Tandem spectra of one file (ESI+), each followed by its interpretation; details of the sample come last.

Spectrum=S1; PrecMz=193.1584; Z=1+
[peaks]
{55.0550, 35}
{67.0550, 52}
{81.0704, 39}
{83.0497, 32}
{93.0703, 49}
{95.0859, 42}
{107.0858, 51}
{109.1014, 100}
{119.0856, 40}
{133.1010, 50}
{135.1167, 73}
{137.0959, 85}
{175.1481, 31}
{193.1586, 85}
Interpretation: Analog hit: 2-Methyl-6-methylidene-9-propan-2-yl-11-oxatricyclo[6.2.1.01,5]undecan-8-ol | C=C1CC2(O)OC3(CC2C(C)C)C(C)CCC13 | [M+H-H2O]+ | delta -26.0157 | -C2H2. That gives C13H21O+. The link is tentative. Collision energy 27.5.
Fragment ions: 55.0550 C4H7+ (loss of C9H14O); 67.0550 C5H7+ (loss of C8H14O); 81.0704 C6H9+ (loss of C7H12O); 83.0497 C5H7O+ (loss of C8H14); 93.0703 C7H9+ (loss of C6H12O); 95.0859 C7H11+ (loss of C6H10O); 107.0858 C8H11+ (loss of C5H10O); 109.1014 C8H13+ (loss of C5H8O); 119.0856 C9H11+ (loss of C4H10O); 133.1010 C10H13+ (loss of C3H8O); 135.1167 C10H15+ (loss of C3H6O); 137.0959 C9H13O+ (loss of C4H8); 175.1481 C13H19+ (loss of H2O); 193.1586 C13H21O+ (precursor)

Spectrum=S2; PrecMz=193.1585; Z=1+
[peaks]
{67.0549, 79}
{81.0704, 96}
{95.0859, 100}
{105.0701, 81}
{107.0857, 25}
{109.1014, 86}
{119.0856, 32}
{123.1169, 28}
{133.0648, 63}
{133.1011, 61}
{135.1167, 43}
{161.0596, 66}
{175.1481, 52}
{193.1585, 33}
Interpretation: Ion formula C13H21O+; adduct and structure open. Estimated probability 1.00. Collision energy 27.5.
Possible structures for C13H20O [M+H]+ (probability): 0.07 pseudoionone, CC(=O)C=CC=C(C)CCC=C(C)C; 0.04 Ionone, CC(=O)C=CC1C(C)=CCCC1(C)C; 0.89 not listed
Fragment ions: 67.0549 C5H7+ (loss of C8H14O); 81.0704 C6H9+ (loss of C7H12O); 95.0859 C7H11+ (loss of C6H10O); 105.0701 C8H9+ (loss of C5H12O); 107.0857 C8H11+ (loss of C5H10O); 109.1014 C8H13+ (loss of C5H8O); 119.0856 C9H11+ (loss of C4H10O); 123.1169 C9H15+ (loss of C4H6O); 133.1011 C10H13+ (loss of C3H8O); 135.1167 C10H15+ (loss of C3H6O); 175.1481 C13H19+ (loss of H2O); 193.1585 C13H21O+ (precursor)

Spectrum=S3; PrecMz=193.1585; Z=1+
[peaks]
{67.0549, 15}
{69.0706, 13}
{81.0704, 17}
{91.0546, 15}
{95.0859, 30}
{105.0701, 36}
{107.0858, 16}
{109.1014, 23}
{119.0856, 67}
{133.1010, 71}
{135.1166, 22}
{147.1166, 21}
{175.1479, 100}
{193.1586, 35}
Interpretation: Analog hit: 12-Hydroxy lauric acid | O=C(O)CCCCCCCCCCCO | [M+H-2H2O]+ | delta +12.0000 | +C. That gives C13H21O+. Treat the relationship as a lead only. Collision energy 27.5.
Fragment ions: 67.0549 C5H7+ (loss of C8H14O); 69.0706 C5H9+ (loss of C8H12O); 81.0704 C6H9+ (loss of C7H12O); 91.0546 C7H7+ (loss of C6H14O); 95.0859 C7H11+ (loss of C6H10O); 105.0701 C8H9+ (loss of C5H12O); 107.0858 C8H11+ (loss of C5H10O); 109.1014 C8H13+ (loss of C5H8O); 119.0856 C9H11+ (loss of C4H10O); 133.1010 C10H13+ (loss of C3H8O); 135.1166 C10H15+ (loss of C3H6O); 147.1166 C11H15+ (loss of C2H6O); 175.1479 C13H19+ (loss of H2O); 193.1586 C13H21O+ (precursor)

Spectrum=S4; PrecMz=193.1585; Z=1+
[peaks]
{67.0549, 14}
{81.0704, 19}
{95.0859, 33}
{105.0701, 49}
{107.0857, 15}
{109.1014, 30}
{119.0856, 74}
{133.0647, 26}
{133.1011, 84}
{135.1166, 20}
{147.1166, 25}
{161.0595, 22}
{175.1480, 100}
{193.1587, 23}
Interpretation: Ion formula C13H21O+; adduct and structure open. Estimated probability 1.00. Collision energy 27.5.
Fragment ions: 67.0549 C5H7+ (loss of C8H14O); 81.0704 C6H9+ (loss of C7H12O); 95.0859 C7H11+ (loss of C6H10O); 105.0701 C8H9+ (loss of C5H12O); 107.0857 C8H11+ (loss of C5H10O); 109.1014 C8H13+ (loss of C5H8O); 119.0856 C9H11+ (loss of C4H10O); 133.1011 C10H13+ (loss of C3H8O); 135.1166 C10H15+ (loss of C3H6O); 147.1166 C11H15+ (loss of C2H6O); 175.1480 C13H19+ (loss of H2O); 193.1587 C13H21O+ (precursor)

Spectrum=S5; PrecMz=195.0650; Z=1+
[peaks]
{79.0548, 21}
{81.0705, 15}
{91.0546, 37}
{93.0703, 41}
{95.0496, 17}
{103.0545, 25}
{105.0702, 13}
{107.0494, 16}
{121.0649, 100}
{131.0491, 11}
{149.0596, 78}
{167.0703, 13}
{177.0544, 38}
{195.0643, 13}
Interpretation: Ion formula C10H11O4+; adduct and structure open. Estimated probability 1.00. Collision energy 27.5.
Fragment ions: 79.0548 C6H7+ (loss of C4H4O4); 81.0705 C6H9+ (loss of C4H2O4); 91.0546 C7H7+ (loss of C3H4O4); 93.0703 C7H9+ (loss of C3H2O4); 95.0496 C6H7O+ (loss of C4H4O3); 103.0545 C8H7+ (loss of C2H4O4); 105.0702 C8H9+ (loss of C2H2O4); 107.0494 C7H7O+ (loss of C3H4O3); 121.0649 C8H9O+ (loss of C2H2O3); 131.0491 C9H7O+ (loss of CH2O2 + H2O); 149.0596 C9H9O2+ (loss of CH2O2); 167.0703 C9H11O3+ (loss of CO); 177.0544 C10H9O3+ (loss of H2O); 195.0643 C10H11O4+ (precursor)

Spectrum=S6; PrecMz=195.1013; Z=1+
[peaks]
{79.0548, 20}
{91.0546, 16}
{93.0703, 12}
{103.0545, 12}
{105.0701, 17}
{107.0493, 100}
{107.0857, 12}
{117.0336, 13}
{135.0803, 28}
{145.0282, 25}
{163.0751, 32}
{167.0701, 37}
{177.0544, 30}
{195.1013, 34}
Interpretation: Ion formula C11H15O3+; adduct and structure open. Estimated probability 1.00. Collision energy 27.5.
Fragment ions: 79.0548 C6H7+ (loss of C5H8O3); 91.0546 C7H7+ (loss of C4H8O3); 93.0703 C7H9+ (loss of C4H6O3); 103.0545 C8H7+ (loss of C3H8O3); 105.0701 C8H9+ (loss of C3H6O3); 107.0493 C7H7O+ (loss of C4H8O2); 107.0857 C8H11+ (loss of C3H4O3); 117.0336 C8H5O+ (loss of C3H10O2); 135.0803 C9H11O+ (loss of C2H4O2); 163.0751 C10H11O2+ (loss of CH4O); 167.0701 C9H11O3+ (loss of C2H4); 195.1013 C11H15O3+ (precursor)

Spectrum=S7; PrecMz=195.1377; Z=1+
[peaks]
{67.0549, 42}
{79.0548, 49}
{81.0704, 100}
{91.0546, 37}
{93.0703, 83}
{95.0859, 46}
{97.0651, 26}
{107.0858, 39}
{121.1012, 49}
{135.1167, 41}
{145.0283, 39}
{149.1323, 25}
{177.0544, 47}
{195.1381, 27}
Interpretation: Ion formula C12H19O2+; adduct and structure open. Estimated probability 1.00. Collision energy 27.5.
Fragment ions: 67.0549 C5H7+ (loss of C7H12O2); 79.0548 C6H7+ (loss of C6H12O2); 81.0704 C6H9+ (loss of C6H10O2); 91.0546 C7H7+ (loss of C5H12O2); 93.0703 C7H9+ (loss of C5H10O2); 95.0859 C7H11+ (loss of C5H8O2); 97.0651 C6H9O+ (loss of C6H10O); 107.0858 C8H11+ (loss of C4H8O2); 121.1012 C9H13+ (loss of C3H6O2); 135.1167 C10H15+ (loss of C2H4O2); 149.1323 C11H17+ (loss of CH2O2); 195.1381 C12H19O2+ (precursor)

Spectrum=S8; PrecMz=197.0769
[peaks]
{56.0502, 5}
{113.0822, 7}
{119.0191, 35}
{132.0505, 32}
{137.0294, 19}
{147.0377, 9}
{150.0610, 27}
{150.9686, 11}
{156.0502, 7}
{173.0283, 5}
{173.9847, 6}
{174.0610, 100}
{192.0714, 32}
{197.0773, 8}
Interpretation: Unknown. Collision energy 27.5.

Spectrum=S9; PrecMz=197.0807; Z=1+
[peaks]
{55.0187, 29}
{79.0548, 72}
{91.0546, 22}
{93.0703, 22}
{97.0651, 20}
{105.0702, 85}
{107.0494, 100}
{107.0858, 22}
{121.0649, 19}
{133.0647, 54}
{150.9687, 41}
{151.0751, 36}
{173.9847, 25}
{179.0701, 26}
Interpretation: Ion formula C10H13O4+; adduct and structure open. Estimated probability 1.00. Collision energy 27.5.
Fragment ions: 55.0187 C3H3O+ (loss of C7H10O3); 79.0548 C6H7+ (loss of C4H6O4); 91.0546 C7H7+ (loss of C3H6O4); 93.0703 C7H9+ (loss of C3H4O4); 97.0651 C6H9O+ (loss of C4H4O3); 105.0702 C8H9+ (loss of C2H4O4); 107.0494 C7H7O+ (loss of C3H6O3); 107.0858 C8H11+ (loss of C2H2O4); 121.0649 C8H9O+ (loss of C2H4O3); 133.0647 C9H9O+ (loss of CH2O2 + H2O); 151.0751 C9H11O2+ (loss of CH2O2); 179.0701 C10H11O3+ (loss of H2O)

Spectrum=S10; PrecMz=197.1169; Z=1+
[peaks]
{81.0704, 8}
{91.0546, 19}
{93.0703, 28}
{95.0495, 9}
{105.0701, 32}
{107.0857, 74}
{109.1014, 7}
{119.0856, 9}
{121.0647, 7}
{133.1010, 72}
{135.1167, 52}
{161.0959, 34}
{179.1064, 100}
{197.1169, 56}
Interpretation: [M+H]+, C11H16O3, CC1(C)CC(O)CC2(C)OC(=O)C=C12, Loliolide [level 2]. Collision energy 27.5.
Fragment ions: 81.0704 C6H9+ (loss of C5H8O3); 91.0546 C7H7+ (loss of C4H10O3); 93.0703 C7H9+ (loss of C4H8O3); 95.0495 C6H7O+ (loss of C5H10O2); 105.0701 C8H9+ (loss of C3H8O3); 107.0857 C8H11+ (loss of C3H6O3); 109.1014 C8H13+ (loss of C3H4O3); 119.0856 C9H11+ (loss of C2H6O3); 121.0647 C8H9O+ (loss of C3H8O2); 133.1010 C10H13+ (loss of CH2O2 + H2O); 135.1167 C10H15+ (loss of CH2O3); 161.0959 C11H13O+ (loss of 2 H2O); 179.1064 C11H15O2+ (loss of H2O); 197.1169 C11H17O3+ (precursor)

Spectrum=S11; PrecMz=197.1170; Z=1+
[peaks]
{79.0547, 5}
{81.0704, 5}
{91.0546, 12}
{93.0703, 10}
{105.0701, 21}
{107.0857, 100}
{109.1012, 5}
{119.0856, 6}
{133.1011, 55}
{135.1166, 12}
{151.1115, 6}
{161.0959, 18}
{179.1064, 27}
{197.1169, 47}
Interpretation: [M+H]+ of C11H16O3. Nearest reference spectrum Loliolide, CC1(C)CC(O)CC2(C)OC(=O)C=C12; the fit is partial, so an isomer is as likely. Collision energy 27.5.
Fragment ions: 79.0547 C6H7+ (loss of C5H10O3); 81.0704 C6H9+ (loss of C5H8O3); 91.0546 C7H7+ (loss of C4H10O3); 93.0703 C7H9+ (loss of C4H8O3); 105.0701 C8H9+ (loss of C3H8O3); 107.0857 C8H11+ (loss of C3H6O3); 109.1012 C8H13+ (loss of C3H4O3); 119.0856 C9H11+ (loss of C2H6O3); 133.1011 C10H13+ (loss of CH2O2 + H2O); 135.1166 C10H15+ (loss of CH2O3); 151.1115 C10H15O+ (loss of CH2O2); 161.0959 C11H13O+ (loss of 2 H2O); 179.1064 C11H15O2+ (loss of H2O); 197.1169 C11H17O3+ (precursor)

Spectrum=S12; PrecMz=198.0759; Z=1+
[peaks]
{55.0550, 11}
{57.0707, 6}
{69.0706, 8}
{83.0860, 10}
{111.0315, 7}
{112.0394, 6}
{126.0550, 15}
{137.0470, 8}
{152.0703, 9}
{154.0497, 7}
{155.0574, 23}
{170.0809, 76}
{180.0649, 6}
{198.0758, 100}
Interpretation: Ion formula C9H12NO4+; adduct and structure open. Estimated probability 0.99. Collision energy 27.5.
Fragment ions: 55.0550 C4H7+ (loss of C5H5NO4); 57.0707 C4H9+ (loss of C5H3NO4); 69.0706 C5H9+ (loss of C4H3NO4); 83.0860 C6H11+ (loss of C3HNO4); 112.0394 C5H6NO2+ (loss of C4H6O2); 126.0550 C6H8NO2+ (loss of C3H4O2); 137.0470 C7H7NO2+•; 152.0703 C8H10NO2+ (loss of CH2O2); 154.0497 C7H8NO3+ (loss of C2H4O); 155.0574 C7H9NO3+•; 170.0809 C8H12NO3+ (loss of CO); 180.0649 C9H10NO3+ (loss of H2O); 198.0758 C9H12NO4+ (precursor)

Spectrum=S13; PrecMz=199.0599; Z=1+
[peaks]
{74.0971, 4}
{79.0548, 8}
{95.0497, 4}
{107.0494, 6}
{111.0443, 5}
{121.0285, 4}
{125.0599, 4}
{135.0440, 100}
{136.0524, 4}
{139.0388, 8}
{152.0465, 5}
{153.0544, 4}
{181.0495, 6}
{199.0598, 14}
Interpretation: Likely formula C9H10O5 ([M+H]+, ion C9H11O5+). Estimated probability 0.70. Collision energy 27.5.
Possible structures for C9H10O5 [M+H]+ (probability): 0.10 Salvianic acid A, O=C(O)C(O)Cc1ccc(O)c(O)c1; 0.06 O=C1OC2OC3OC(O)C4CC1C2C34; 0.84 not listed
Fragment ions: 79.0548 C6H7+ (loss of C3H4O5); 107.0494 C7H7O+ (loss of C2H4O4); 111.0443 C6H7O2+ (loss of C3H4O3); 135.0440 C8H7O2+ (loss of CH2O2 + H2O); 139.0388 C7H7O3+ (loss of C2H4O2); 153.0544 C8H9O3+ (loss of CH2O2); 181.0495 C9H9O4+ (loss of H2O); 199.0598 C9H11O5+ (precursor)

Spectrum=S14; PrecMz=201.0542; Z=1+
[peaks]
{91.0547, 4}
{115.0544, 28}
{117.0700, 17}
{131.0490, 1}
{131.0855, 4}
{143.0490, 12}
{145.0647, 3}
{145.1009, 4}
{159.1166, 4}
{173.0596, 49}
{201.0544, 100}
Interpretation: Ion formula C12H9O3+; adduct and structure open. Estimated probability 1.00. Collision energy 27.5.
Fragment ions: 115.0544 C9H7+ (loss of C3H2O3); 117.0700 C9H9+ (loss of C3O3); 143.0490 C10H7O+ (loss of C2H2O2); 145.0647 C10H9O+ (loss of C2O2); 173.0596 C11H9O2+ (loss of CO); 201.0544 C12H9O3+ (precursor)

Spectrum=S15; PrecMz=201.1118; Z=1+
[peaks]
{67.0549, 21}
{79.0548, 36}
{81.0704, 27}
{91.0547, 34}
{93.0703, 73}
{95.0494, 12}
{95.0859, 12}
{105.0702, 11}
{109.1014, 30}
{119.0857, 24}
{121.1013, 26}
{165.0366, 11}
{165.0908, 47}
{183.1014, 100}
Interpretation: Ion formula C10H17O4+; adduct and structure open. Estimated probability 1.00. Collision energy 27.5.
Fragment ions: 67.0549 C5H7+ (loss of C5H10O4); 79.0548 C6H7+ (loss of C4H10O4); 81.0704 C6H9+ (loss of C4H8O4); 91.0547 C7H7+ (loss of C3H10O4); 93.0703 C7H9+ (loss of C3H8O4); 95.0494 C6H7O+ (loss of C4H10O3); 95.0859 C7H11+ (loss of C3H6O4); 105.0702 C8H9+ (loss of C2H8O4); 109.1014 C8H13+ (loss of C2H4O4); 119.0857 C9H11+ (loss of CH6O4); 121.1013 C9H13+ (loss of CH4O4); 165.0908 C10H13O2+ (loss of 2 H2O); 183.1014 C10H15O3+ (loss of H2O)

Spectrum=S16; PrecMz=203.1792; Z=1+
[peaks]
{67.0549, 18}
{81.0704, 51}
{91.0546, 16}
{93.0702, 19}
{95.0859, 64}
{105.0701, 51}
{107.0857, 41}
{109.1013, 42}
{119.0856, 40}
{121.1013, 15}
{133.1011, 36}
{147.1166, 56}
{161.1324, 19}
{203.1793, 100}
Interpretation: Ion formula C15H23+; adduct and structure open. Estimated probability 1.00. Collision energy 27.5.
Fragment ions: 67.0549 C5H7+ (loss of C10H16); 81.0704 C6H9+ (loss of C9H14); 91.0546 C7H7+ (loss of C8H16); 93.0702 C7H9+ (loss of C8H14); 95.0859 C7H11+ (loss of C8H12); 105.0701 C8H9+ (loss of C7H14); 107.0857 C8H11+ (loss of C7H12); 109.1013 C8H13+ (loss of C7H10); 119.0856 C9H11+ (loss of C6H12); 121.1013 C9H13+ (loss of C6H10); 133.1011 C10H13+ (loss of C5H10); 147.1166 C11H15+ (loss of C4H8); 161.1324 C12H17+ (loss of C3H6); 203.1793 C15H23+ (precursor)

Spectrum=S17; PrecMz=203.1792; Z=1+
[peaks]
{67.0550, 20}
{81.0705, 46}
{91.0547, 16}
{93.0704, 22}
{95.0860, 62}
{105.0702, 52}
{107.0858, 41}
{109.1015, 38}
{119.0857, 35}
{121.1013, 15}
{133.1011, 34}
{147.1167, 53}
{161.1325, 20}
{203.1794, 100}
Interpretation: Ion formula C15H23+; adduct and structure open. Estimated probability 1.00. Collision energy 27.5.
Fragment ions: 67.0550 C5H7+ (loss of C10H16); 81.0705 C6H9+ (loss of C9H14); 91.0547 C7H7+ (loss of C8H16); 93.0704 C7H9+ (loss of C8H14); 95.0860 C7H11+ (loss of C8H12); 105.0702 C8H9+ (loss of C7H14); 107.0858 C8H11+ (loss of C7H12); 109.1015 C8H13+ (loss of C7H10); 119.0857 C9H11+ (loss of C6H12); 121.1013 C9H13+ (loss of C6H10); 133.1011 C10H13+ (loss of C5H10); 147.1167 C11H15+ (loss of C4H8); 161.1325 C12H17+ (loss of C3H6); 203.1794 C15H23+ (precursor)

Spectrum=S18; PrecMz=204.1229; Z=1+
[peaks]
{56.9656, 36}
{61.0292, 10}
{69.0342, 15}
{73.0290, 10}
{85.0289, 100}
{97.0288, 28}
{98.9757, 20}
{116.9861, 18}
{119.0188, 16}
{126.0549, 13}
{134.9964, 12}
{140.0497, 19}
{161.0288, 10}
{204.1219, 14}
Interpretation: Ion formula C9H18NO4+; adduct and structure open. Estimated probability 0.96. Collision energy 27.5.
Possible structures for C9H18NO4 [M]+ (probability): 0.26 Acetylcarnitine, CC(=O)OC(CC(=O)O)C[N+](C)(C)C; 0.74 not listed
Fragment ions: 61.0292 C2H5O2+ (loss of C7H13NO2); 69.0342 C4H5O+ (loss of C5H13NO3); 73.0290 C3H5O2+ (loss of C6H13NO2); 85.0289 C4H5O2+ (loss of C5H13NO2); 97.0288 C5H5O2+ (loss of C4H13NO2); 126.0549 C6H8NO2+ (loss of C3H10O2); 204.1219 C9H18NO4+ (precursor)

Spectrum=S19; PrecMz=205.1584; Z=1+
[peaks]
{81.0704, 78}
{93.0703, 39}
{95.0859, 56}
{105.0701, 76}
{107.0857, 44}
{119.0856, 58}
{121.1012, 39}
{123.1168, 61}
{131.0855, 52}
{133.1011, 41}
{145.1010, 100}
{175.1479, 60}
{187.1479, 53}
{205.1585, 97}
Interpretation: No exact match. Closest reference: 5-hydroxyculmorin, CC1(C)C(O)CCC2(C)C3C(O)CC2(C)C(O)C31 ([M+H-2H2O]+ 219.1743), shifted by -14.0157 (-CH2). That gives C14H21O+. The scaffold is a hypothesis. Collision energy 27.5.
Fragment ions: 81.0704 C6H9+ (loss of C8H12O); 93.0703 C7H9+ (loss of C7H12O); 95.0859 C7H11+ (loss of C7H10O); 105.0701 C8H9+ (loss of C6H12O); 107.0857 C8H11+ (loss of C6H10O); 119.0856 C9H11+ (loss of C5H10O); 121.1012 C9H13+ (loss of C5H8O); 123.1168 C9H15+ (loss of C5H6O); 131.0855 C10H11+ (loss of C4H10O); 133.1011 C10H13+ (loss of C4H8O); 145.1010 C11H13+ (loss of C3H8O); 175.1479 C13H19+ (loss of CH2O); 187.1479 C14H19+ (loss of H2O); 205.1585 C14H21O+ (precursor)

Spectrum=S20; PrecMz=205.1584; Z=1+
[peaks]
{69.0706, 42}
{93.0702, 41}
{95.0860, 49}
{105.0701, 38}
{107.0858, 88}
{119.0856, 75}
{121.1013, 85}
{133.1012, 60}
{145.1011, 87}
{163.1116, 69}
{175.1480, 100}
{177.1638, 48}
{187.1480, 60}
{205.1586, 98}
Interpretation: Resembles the [M+H-2H2O]+ spectrum of 5-hydroxyculmorin (CC1(C)C(O)CCC2(C)C3C(O)CC2(C)C(O)C31, m/z 219.1743); the precursor differs by -CH2. That gives C14H21O+. Treat the relationship as a lead only. Collision energy 27.5.
Fragment ions: 69.0706 C5H9+ (loss of C9H12O); 93.0702 C7H9+ (loss of C7H12O); 95.0860 C7H11+ (loss of C7H10O); 105.0701 C8H9+ (loss of C6H12O); 107.0858 C8H11+ (loss of C6H10O); 119.0856 C9H11+ (loss of C5H10O); 121.1013 C9H13+ (loss of C5H8O); 133.1012 C10H13+ (loss of C4H8O); 145.1011 C11H13+ (loss of C3H8O); 163.1116 C11H15O+ (loss of C3H6); 175.1480 C13H19+ (loss of CH2O); 177.1638 C13H21+ (loss of CO); 187.1480 C14H19+ (loss of H2O); 205.1586 C14H21O+ (precursor)

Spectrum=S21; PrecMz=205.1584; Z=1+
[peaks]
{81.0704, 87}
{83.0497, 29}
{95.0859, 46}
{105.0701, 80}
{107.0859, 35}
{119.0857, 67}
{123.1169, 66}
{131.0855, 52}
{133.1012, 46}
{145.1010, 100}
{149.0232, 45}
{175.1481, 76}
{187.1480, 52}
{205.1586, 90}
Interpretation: Ion formula C14H21O+; adduct and structure open. Estimated probability 1.00. Collision energy 27.5.
Fragment ions: 81.0704 C6H9+ (loss of C8H12O); 83.0497 C5H7O+ (loss of C9H14); 95.0859 C7H11+ (loss of C7H10O); 105.0701 C8H9+ (loss of C6H12O); 107.0859 C8H11+ (loss of C6H10O); 119.0857 C9H11+ (loss of C5H10O); 123.1169 C9H15+ (loss of C5H6O); 131.0855 C10H11+ (loss of C4H10O); 133.1012 C10H13+ (loss of C4H8O); 145.1010 C11H13+ (loss of C3H8O); 175.1481 C13H19+ (loss of CH2O); 187.1480 C14H19+ (loss of H2O); 205.1586 C14H21O+ (precursor)

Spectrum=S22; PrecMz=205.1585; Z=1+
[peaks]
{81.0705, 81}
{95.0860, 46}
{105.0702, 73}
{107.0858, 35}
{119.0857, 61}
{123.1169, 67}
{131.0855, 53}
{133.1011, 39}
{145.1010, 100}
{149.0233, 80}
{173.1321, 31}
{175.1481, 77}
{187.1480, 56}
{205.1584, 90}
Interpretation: Ion formula C14H21O+; adduct and structure open. Estimated probability 1.00. Collision energy 27.5.
Fragment ions: 81.0705 C6H9+ (loss of C8H12O); 95.0860 C7H11+ (loss of C7H10O); 105.0702 C8H9+ (loss of C6H12O); 107.0858 C8H11+ (loss of C6H10O); 119.0857 C9H11+ (loss of C5H10O); 123.1169 C9H15+ (loss of C5H6O); 131.0855 C10H11+ (loss of C4H10O); 133.1011 C10H13+ (loss of C4H8O); 145.1010 C11H13+ (loss of C3H8O); 173.1321 C13H17+ (loss of CH4O); 175.1481 C13H19+ (loss of CH2O); 187.1480 C14H19+ (loss of H2O); 205.1584 C14H21O+ (precursor)

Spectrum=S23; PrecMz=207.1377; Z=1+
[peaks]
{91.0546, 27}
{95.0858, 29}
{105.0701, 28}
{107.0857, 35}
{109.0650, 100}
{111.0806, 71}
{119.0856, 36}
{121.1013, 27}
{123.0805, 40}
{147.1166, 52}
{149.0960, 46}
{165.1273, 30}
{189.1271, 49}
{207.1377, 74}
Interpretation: Ion formula C13H19O2+; adduct and structure open. Estimated probability 1.00. Collision energy 27.5.
Possible structures for C13H18O2 [M+H]+ (probability): 0.06 4-Oxo-b-ionone, CC(=O)C=CC1=C(C)C(=O)CCC1(C)C; 0.04 CC1=CCC2(O1)C(C)=CC(=O)CC2(C)C; 0.04 3,5,5-trimethyl-4-[(E)-3-oxobut-1-enyl]cyclohex-3-en-1-one, CC(=O)C=CC1=C(C)CC(=O)CC1(C)C; 0.86 not listed
Fragment ions: 91.0546 C7H7+ (loss of C6H12O2); 95.0858 C7H11+ (loss of C6H8O2); 105.0701 C8H9+ (loss of C5H10O2); 107.0857 C8H11+ (loss of C5H8O2); 109.0650 C7H9O+ (loss of C6H10O); 111.0806 C7H11O+ (loss of C6H8O); 119.0856 C9H11+ (loss of C4H8O2); 121.1013 C9H13+ (loss of C4H6O2); 123.0805 C8H11O+ (loss of C5H8O); 147.1166 C11H15+ (loss of C2H4O2); 149.0960 C10H13O+ (loss of C3H6O); 165.1273 C11H17O+ (loss of C2H2O); 189.1271 C13H17O+ (loss of H2O); 207.1377 C13H19O2+ (precursor)

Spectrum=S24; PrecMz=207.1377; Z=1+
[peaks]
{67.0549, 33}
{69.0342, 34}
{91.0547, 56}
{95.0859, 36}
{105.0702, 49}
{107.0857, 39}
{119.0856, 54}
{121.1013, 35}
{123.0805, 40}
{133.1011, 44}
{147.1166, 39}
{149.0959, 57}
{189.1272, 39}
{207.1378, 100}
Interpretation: Ion formula C13H19O2+; adduct and structure open. Estimated probability 1.00. Collision energy 27.5.
Fragment ions: 67.0549 C5H7+ (loss of C8H12O2); 69.0342 C4H5O+ (loss of C9H14O); 91.0547 C7H7+ (loss of C6H12O2); 95.0859 C7H11+ (loss of C6H8O2); 105.0702 C8H9+ (loss of C5H10O2); 107.0857 C8H11+ (loss of C5H8O2); 119.0856 C9H11+ (loss of C4H8O2); 121.1013 C9H13+ (loss of C4H6O2); 123.0805 C8H11O+ (loss of C5H8O); 133.1011 C10H13+ (loss of C3H6O2); 147.1166 C11H15+ (loss of C2H4O2); 149.0959 C10H13O+ (loss of C3H6O); 189.1272 C13H17O+ (loss of H2O); 207.1378 C13H19O2+ (precursor)

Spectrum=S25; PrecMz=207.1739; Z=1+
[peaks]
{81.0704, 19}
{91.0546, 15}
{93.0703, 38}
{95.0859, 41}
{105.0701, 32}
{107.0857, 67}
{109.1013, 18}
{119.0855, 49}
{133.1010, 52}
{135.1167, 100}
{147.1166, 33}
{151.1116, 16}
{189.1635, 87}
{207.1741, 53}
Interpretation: Ion formula C14H23O+; adduct and structure open. Estimated probability 1.00. Collision energy 27.5.
Fragment ions: 81.0704 C6H9+ (loss of C8H14O); 91.0546 C7H7+ (loss of C7H16O); 93.0703 C7H9+ (loss of C7H14O); 95.0859 C7H11+ (loss of C7H12O); 105.0701 C8H9+ (loss of C6H14O); 107.0857 C8H11+ (loss of C6H12O); 109.1013 C8H13+ (loss of C6H10O); 119.0855 C9H11+ (loss of C5H12O); 133.1010 C10H13+ (loss of C4H10O); 135.1167 C10H15+ (loss of C4H8O); 147.1166 C11H15+ (loss of C3H8O); 151.1116 C10H15O+ (loss of C4H8); 189.1635 C14H21+ (loss of H2O); 207.1741 C14H23O+ (precursor)

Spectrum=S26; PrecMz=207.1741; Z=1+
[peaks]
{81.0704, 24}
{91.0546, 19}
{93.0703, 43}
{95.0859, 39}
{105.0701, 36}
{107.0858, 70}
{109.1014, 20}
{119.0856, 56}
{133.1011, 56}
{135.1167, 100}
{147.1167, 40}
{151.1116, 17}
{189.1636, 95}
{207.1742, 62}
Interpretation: Ion formula C14H23O+; adduct and structure open. Estimated probability 1.00. Collision energy 27.5.
Fragment ions: 81.0704 C6H9+ (loss of C8H14O); 91.0546 C7H7+ (loss of C7H16O); 93.0703 C7H9+ (loss of C7H14O); 95.0859 C7H11+ (loss of C7H12O); 105.0701 C8H9+ (loss of C6H14O); 107.0858 C8H11+ (loss of C6H12O); 109.1014 C8H13+ (loss of C6H10O); 119.0856 C9H11+ (loss of C5H12O); 133.1011 C10H13+ (loss of C4H10O); 135.1167 C10H15+ (loss of C4H8O); 147.1167 C11H15+ (loss of C3H8O); 151.1116 C10H15O+ (loss of C4H8); 189.1636 C14H21+ (loss of H2O); 207.1742 C14H23O+ (precursor)

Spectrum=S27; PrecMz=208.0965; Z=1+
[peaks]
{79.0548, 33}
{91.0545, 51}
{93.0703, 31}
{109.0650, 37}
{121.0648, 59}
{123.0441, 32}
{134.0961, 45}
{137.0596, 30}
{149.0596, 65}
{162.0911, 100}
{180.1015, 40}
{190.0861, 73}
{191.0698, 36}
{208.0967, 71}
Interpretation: Ion formula C11H14NO3+; adduct and structure open. Estimated probability 0.98. Collision energy 27.5.
Fragment ions: 79.0548 C6H7+ (loss of C5H7NO3); 91.0545 C7H7+ (loss of C4H7NO3); 93.0703 C7H9+ (loss of C4H5NO3); 109.0650 C7H9O+ (loss of C4H5NO2); 121.0648 C8H9O+ (loss of C3H5NO2); 123.0441 C7H7O2+ (loss of C4H7NO); 134.0961 C9H12N+ (loss of C2H2O3); 137.0596 C8H9O2+ (loss of C3H5NO); 149.0596 C9H9O2+ (loss of C2H5NO); 162.0911 C10H12NO+ (loss of CH2O2); 180.1015 C10H14NO2+ (loss of CO); 190.0861 C11H12NO2+ (loss of H2O); 191.0698 C11H11O3+ (loss of NH3); 208.0967 C11H14NO3+ (precursor)

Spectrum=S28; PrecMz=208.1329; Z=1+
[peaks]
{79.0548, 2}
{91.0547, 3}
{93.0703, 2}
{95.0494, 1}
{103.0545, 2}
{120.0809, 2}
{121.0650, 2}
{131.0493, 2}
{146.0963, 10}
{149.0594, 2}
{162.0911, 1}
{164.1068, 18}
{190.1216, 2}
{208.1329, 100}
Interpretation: Ion formula C12H18NO2+; adduct and structure open. Estimated probability 0.97. Collision energy 27.5.
Fragment ions: 79.0548 C6H7+ (loss of C6H11NO2); 91.0547 C7H7+ (loss of C5H11NO2); 93.0703 C7H9+ (loss of C5H9NO2); 95.0494 C6H7O+ (loss of C6H11NO); 103.0545 C8H7+ (loss of C4H11NO2); 120.0809 C8H10N+ (loss of C4H8O2); 121.0650 C8H9O+ (loss of C4H9NO); 131.0493 C9H7O+ (loss of C3H11NO); 146.0963 C10H12N+ (loss of C2H6O2); 149.0594 C9H9O2+ (loss of C3H9N); 162.0911 C10H12NO+ (loss of C2H6O); 164.1068 C10H14NO+ (loss of C2H4O); 208.1329 C12H18NO2+ (precursor)

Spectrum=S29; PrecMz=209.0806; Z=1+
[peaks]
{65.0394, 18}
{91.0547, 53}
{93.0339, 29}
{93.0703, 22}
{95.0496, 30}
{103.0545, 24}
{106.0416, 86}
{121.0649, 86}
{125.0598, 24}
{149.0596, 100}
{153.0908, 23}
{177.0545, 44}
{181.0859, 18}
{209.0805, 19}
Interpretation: Ion formula C11H13O4+; adduct and structure open. Estimated probability 1.00. Collision energy 27.5.
Fragment ions: 65.0394 C5H5+ (loss of C6H8O4); 91.0547 C7H7+ (loss of C4H6O4); 93.0339 C6H5O+ (loss of C5H8O3); 93.0703 C7H9+ (loss of C4H4O4); 95.0496 C6H7O+ (loss of C5H6O3); 103.0545 C8H7+ (loss of C3H6O4); 106.0416 C7H6O+•; 121.0649 C8H9O+ (loss of C3H4O3); 125.0598 C7H9O2+ (loss of C4H4O2); 149.0596 C9H9O2+ (loss of C2H4O2); 153.0908 C9H13O2+ (loss of C2O2); 177.0545 C10H9O3+ (loss of CH4O); 181.0859 C10H13O3+ (loss of CO); 209.0805 C11H13O4+ (precursor)

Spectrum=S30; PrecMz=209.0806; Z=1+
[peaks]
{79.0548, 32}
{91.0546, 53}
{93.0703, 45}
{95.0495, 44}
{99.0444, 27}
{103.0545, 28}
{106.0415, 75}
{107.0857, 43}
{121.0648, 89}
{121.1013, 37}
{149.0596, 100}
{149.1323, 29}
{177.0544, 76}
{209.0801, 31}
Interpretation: Ion formula C11H13O4+; adduct and structure open. Estimated probability 1.00. Collision energy 27.5.
Fragment ions: 79.0548 C6H7+ (loss of C5H6O4); 91.0546 C7H7+ (loss of C4H6O4); 93.0703 C7H9+ (loss of C4H4O4); 95.0495 C6H7O+ (loss of C5H6O3); 99.0444 C5H7O2+ (loss of C6H6O2); 103.0545 C8H7+ (loss of C3H6O4); 106.0415 C7H6O+•; 107.0857 C8H11+ (loss of C3H2O4); 121.0648 C8H9O+ (loss of C3H4O3); 121.1013 C9H13+ (loss of C2O4); 149.0596 C9H9O2+ (loss of C2H4O2); 177.0544 C10H9O3+ (loss of CH4O); 209.0801 C11H13O4+ (precursor)

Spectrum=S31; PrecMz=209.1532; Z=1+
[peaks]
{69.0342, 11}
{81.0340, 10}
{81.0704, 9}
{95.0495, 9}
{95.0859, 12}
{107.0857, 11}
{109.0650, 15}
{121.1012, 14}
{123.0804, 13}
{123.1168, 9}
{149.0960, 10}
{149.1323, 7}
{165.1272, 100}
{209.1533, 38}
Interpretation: Ion formula C13H21O2+; adduct and structure open. Estimated probability 1.00. Collision energy 27.5.
Fragment ions: 69.0342 C4H5O+ (loss of C9H16O); 81.0340 C5H5O+ (loss of C8H16O); 81.0704 C6H9+ (loss of C7H12O2); 95.0495 C6H7O+ (loss of C7H14O); 95.0859 C7H11+ (loss of C6H10O2); 107.0857 C8H11+ (loss of C5H10O2); 109.0650 C7H9O+ (loss of C6H12O); 121.1012 C9H13+ (loss of C4H8O2); 123.0804 C8H11O+ (loss of C5H10O); 123.1168 C9H15+ (loss of C4H6O2); 149.0960 C10H13O+ (loss of C3H8O); 149.1323 C11H17+ (loss of C2H4O2); 165.1272 C11H17O+ (loss of C2H4O); 209.1533 C13H21O2+ (precursor)

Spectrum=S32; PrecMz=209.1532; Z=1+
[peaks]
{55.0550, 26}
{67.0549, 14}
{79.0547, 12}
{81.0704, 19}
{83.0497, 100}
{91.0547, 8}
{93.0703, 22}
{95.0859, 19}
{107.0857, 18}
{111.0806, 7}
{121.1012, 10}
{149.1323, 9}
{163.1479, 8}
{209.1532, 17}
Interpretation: Ion formula C13H21O2+; adduct and structure open. Estimated probability 1.00. Collision energy 27.5.
Fragment ions: 55.0550 C4H7+ (loss of C9H14O2); 67.0549 C5H7+ (loss of C8H14O2); 79.0547 C6H7+ (loss of C7H14O2); 81.0704 C6H9+ (loss of C7H12O2); 83.0497 C5H7O+ (loss of C8H14O); 91.0547 C7H7+ (loss of C6H14O2); 93.0703 C7H9+ (loss of C6H12O2); 95.0859 C7H11+ (loss of C6H10O2); 107.0857 C8H11+ (loss of C5H10O2); 111.0806 C7H11O+ (loss of C6H10O); 121.1012 C9H13+ (loss of C4H8O2); 149.1323 C11H17+ (loss of C2H4O2); 163.1479 C12H19+ (loss of CH2O2); 209.1532 C13H21O2+ (precursor)

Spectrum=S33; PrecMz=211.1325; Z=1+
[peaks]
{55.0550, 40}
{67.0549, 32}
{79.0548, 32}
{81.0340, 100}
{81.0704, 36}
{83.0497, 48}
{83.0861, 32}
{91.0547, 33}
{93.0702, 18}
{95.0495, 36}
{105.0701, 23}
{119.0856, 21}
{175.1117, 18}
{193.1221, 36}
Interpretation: Ion formula C12H19O3+; adduct and structure open. Estimated probability 1.00. Collision energy 27.5.
Possible structures for C12H18O3 [M+H]+ (probability): 0.47 2-furan-octanoic acid, O=C(O)CCCCCCCc1ccco1; 0.53 not listed
Fragment ions: 55.0550 C4H7+ (loss of C8H12O3); 67.0549 C5H7+ (loss of C7H12O3); 79.0548 C6H7+ (loss of C6H12O3); 81.0340 C5H5O+ (loss of C7H14O2); 81.0704 C6H9+ (loss of C6H10O3); 83.0497 C5H7O+ (loss of C7H12O2); 83.0861 C6H11+ (loss of C6H8O3); 91.0547 C7H7+ (loss of C5H12O3); 93.0702 C7H9+ (loss of C5H10O3); 95.0495 C6H7O+ (loss of C6H12O2); 105.0701 C8H9+ (loss of C4H10O3); 119.0856 C9H11+ (loss of C3H8O3); 175.1117 C12H15O+ (loss of 2 H2O); 193.1221 C12H17O2+ (loss of H2O)

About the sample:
Source given for the study: Catalpa ovata
MS platform: Q Exactive
Dataset: Reference metabolome of Catalpa ovata, several tissues, redundant spectra removed
